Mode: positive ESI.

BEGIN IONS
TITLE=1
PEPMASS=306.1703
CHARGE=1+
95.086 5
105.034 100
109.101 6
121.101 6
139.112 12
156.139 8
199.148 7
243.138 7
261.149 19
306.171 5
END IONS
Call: Ion formula C17H24NO4+; adduct and structure open. It comes off at 550 s.

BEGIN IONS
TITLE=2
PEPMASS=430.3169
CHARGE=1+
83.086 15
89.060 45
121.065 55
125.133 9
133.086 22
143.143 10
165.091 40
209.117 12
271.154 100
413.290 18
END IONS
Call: Ion formula C23H44NO6+; adduct and structure open. It comes off at 551 s.

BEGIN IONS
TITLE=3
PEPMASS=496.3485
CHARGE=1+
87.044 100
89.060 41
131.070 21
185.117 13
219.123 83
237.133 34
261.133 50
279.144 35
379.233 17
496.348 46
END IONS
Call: C24H50NO9+; most likely C24H46O9 as [M+NH4]+. No structure assigned. It comes off at 552 s.

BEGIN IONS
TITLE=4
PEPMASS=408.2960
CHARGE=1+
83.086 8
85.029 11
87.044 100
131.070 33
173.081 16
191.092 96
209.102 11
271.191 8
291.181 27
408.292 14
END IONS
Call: C20H42NO7+; most likely C20H38O7 as [M+NH4]+. No structure assigned. It comes off at 555 s.

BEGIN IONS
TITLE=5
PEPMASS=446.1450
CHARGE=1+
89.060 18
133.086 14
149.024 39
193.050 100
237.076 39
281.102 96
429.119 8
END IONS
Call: Ion formula C22H24NO9+; adduct and structure open. Class: Carboxylic acids and derivatives. It comes off at 556 s.

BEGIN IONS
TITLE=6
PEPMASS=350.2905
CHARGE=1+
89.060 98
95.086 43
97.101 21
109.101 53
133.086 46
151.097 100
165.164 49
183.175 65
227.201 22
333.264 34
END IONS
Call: C18H40NO5+; most likely C18H36O5 as [M+NH4]+. No structure assigned. It comes off at 557 s.

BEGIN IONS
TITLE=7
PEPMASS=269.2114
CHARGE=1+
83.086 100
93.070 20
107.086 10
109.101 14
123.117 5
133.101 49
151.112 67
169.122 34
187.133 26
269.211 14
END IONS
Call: Ion formula C16H29O3+; adduct and structure open. It comes off at 560 s.

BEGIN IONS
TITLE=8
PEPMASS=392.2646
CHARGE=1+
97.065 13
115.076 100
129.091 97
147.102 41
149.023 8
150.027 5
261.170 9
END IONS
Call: C19H38NO7+; most likely C19H34O7 as [M+NH4]+. No structure assigned. It comes off at 560 s.

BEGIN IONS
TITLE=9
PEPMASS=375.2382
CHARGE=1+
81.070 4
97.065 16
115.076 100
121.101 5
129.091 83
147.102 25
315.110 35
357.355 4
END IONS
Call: C19H35O7+; most likely C19H34O7 as [M+H]+. No structure assigned. It comes off at 561 s.

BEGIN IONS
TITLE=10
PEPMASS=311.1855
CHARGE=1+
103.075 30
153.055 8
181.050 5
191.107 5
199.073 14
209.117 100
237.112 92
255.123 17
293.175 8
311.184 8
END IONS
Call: Best ion formula, uncertain: C17H27O5+. It comes off at 563 s.

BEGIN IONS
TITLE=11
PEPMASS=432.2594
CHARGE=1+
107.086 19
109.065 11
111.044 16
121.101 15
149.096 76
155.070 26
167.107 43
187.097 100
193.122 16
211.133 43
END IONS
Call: C21H38NO8+; most likely C21H34O8 as [M+NH4]+. No structure assigned. It comes off at 565 s.

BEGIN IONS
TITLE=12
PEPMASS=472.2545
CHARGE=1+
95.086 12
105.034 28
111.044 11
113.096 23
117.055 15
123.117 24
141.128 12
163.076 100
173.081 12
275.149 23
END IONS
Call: C23H38NO9+; most likely C23H34O9 as [M+NH4]+. No structure assigned. Class: Benzene and substituted derivatives. It comes off at 566 s.

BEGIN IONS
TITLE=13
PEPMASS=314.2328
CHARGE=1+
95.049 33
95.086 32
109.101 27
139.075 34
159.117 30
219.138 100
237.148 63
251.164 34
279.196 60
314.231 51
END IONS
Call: Ion formula C17H32NO4+; adduct and structure open. It comes off at 568 s.

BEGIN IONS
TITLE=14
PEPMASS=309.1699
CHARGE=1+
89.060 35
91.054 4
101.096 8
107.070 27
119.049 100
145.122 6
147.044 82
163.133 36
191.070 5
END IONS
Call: Ion formula C17H25O5+; adduct and structure open. It comes off at 570 s.

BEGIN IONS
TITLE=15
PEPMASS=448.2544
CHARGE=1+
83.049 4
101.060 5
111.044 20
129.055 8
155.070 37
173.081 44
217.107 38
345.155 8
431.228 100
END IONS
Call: C21H38NO9+; most likely C21H34O9 as [M+NH4]+. No structure assigned. It comes off at 571 s.

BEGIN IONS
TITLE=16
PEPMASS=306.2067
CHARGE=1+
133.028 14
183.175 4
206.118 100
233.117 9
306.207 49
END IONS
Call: Ion formula C18H28NO3+; adduct and structure open. It comes off at 573 s.

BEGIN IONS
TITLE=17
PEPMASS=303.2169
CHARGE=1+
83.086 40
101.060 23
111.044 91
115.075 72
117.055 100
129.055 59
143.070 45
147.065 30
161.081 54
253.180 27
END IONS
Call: C16H31O5+; most likely C16H30O5 as [M+H]+. No structure assigned. It comes off at 575 s.

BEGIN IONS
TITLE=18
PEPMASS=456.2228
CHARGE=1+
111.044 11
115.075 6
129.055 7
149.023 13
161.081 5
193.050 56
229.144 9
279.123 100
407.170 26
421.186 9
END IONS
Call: C22H34NO9+; most likely C22H30O9 as [M+NH4]+. No structure assigned. It comes off at 576 s.

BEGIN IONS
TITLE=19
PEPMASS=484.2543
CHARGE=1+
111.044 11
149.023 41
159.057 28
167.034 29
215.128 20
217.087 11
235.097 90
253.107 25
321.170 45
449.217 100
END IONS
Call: C24H38NO9+; most likely C24H34O9 as [M+NH4]+. No structure assigned. Class: Carboxylic acids and derivatives. It comes off at 576 s.

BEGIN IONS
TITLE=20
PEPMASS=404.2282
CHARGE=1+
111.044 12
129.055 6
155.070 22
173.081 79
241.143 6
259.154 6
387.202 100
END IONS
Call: C19H34NO8+; most likely C19H30O8 as [M+NH4]+. No structure assigned. Class: Carboxylic acids and derivatives. It comes off at 577 s.
Chance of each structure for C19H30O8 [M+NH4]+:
  CC1(C)COC(=O)CCCCC(=O)OCCOC(=O)CCCCC(=O)OC1 43%
  none of these 57%

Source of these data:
Mass spectrometer: Q Exactive
Study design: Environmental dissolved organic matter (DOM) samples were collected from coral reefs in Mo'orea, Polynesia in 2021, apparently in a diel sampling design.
This injection: run type: blank
Dataset: Moorea2021 Diel PearlJam Recharge
Repository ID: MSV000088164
